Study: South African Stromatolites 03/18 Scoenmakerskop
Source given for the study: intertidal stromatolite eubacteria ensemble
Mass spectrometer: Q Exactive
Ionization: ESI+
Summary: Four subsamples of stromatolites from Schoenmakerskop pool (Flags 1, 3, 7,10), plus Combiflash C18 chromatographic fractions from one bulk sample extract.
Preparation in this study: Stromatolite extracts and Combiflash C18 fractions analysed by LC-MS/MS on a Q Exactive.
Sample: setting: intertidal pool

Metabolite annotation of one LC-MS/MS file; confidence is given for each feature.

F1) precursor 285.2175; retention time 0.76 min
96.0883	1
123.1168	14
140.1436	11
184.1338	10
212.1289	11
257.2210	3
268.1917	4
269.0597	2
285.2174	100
Ion formula probably C15H29N2O3+. Confidence 0.81.

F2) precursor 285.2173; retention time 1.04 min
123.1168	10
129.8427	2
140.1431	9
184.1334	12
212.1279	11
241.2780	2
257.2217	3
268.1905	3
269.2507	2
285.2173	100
Ion formula probably C15H29N2O3+. Confidence 0.81.

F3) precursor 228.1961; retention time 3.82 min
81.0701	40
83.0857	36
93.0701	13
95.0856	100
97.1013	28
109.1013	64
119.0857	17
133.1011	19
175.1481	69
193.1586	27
The ion is C13H26NO2+. Class: Fatty Acyls. Confidence 1.00.

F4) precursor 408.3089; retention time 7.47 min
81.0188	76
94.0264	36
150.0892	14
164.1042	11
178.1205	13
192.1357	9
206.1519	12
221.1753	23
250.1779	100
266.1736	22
No annotation.

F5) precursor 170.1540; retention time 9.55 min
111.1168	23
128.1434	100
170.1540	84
C10H20NO+; most likely C10H19NO as [M+H]+. No structure assigned. Confidence 0.92.

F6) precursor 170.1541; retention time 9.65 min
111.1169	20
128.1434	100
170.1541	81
C10H20NO+; most likely C10H19NO as [M+H]+. No structure assigned. Confidence 0.92.

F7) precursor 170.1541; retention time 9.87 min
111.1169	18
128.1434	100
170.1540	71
C10H20NO+; most likely C10H19NO as [M+H]+. No structure assigned. Confidence 0.92.
Structure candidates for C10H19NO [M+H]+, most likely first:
- 1-(azonan-1-yl)ethanone, CC(=O)N1CCCCCCCC1 0.11
- other 0.89

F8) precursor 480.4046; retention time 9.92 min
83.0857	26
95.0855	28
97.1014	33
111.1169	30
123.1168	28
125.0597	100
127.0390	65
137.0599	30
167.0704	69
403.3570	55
C29H54NO4+; most likely C29H50O4 as [M+NH4]+. No structure assigned. Confidence 0.97.
Structure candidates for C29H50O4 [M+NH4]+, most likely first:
- Alpha-Tocospiro A, CC(=O)C1(O)C(C)=C(C)C(=O)C12CCC(C)(CCCC(C)CCCC(C)CCCC(C)C)O2 0.34
- other 0.66

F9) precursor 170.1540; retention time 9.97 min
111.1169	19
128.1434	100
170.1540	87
C10H20NO+; most likely C10H19NO as [M+H]+. No structure assigned. Confidence 0.90.
Structure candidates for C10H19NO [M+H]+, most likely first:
- N-oct-7-enylacetamide, C=CCCCCCCNC(C)=O 0.30
- other 0.70

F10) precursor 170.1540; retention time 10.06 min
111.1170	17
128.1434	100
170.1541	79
C10H20NO+; most likely C10H19NO as [M+H]+. No structure assigned. Confidence 0.93.

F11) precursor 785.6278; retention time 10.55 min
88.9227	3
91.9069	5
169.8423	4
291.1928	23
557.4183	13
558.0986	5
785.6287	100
No annotation.

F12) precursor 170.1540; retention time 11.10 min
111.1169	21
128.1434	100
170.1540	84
C10H20NO+; most likely C10H19NO as [M+H]+. No structure assigned. Confidence 0.91.

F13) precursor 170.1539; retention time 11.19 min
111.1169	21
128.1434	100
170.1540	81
C10H20NO+; most likely C10H19NO as [M+H]+. No structure assigned. Confidence 0.92.

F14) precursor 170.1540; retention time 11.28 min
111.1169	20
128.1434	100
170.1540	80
C10H20NO+; most likely C10H19NO as [M+H]+. No structure assigned. Confidence 0.92.

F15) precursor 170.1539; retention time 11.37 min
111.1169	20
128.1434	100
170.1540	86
C10H20NO+; most likely C10H19NO as [M+H]+. No structure assigned. Confidence 0.92.

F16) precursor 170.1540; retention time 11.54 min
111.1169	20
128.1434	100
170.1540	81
C10H20NO+; most likely C10H19NO as [M+H]+. No structure assigned. Confidence 0.90.
Structure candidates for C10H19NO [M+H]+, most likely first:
- N-oct-7-enylacetamide, C=CCCCCCCNC(C)=O 0.30
- other 0.70

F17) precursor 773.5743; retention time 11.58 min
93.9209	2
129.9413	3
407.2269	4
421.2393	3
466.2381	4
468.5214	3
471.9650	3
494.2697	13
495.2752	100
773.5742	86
Unknown.

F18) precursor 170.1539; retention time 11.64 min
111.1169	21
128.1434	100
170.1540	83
C10H20NO+; most likely C10H19NO as [M+H]+. No structure assigned. Confidence 0.92.

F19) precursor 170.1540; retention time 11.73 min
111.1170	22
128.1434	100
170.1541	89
C10H20NO+; most likely C10H19NO as [M+H]+. No structure assigned. Confidence 0.92.

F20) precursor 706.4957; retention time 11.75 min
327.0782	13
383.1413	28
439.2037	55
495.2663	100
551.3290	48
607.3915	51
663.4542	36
Not annotated.
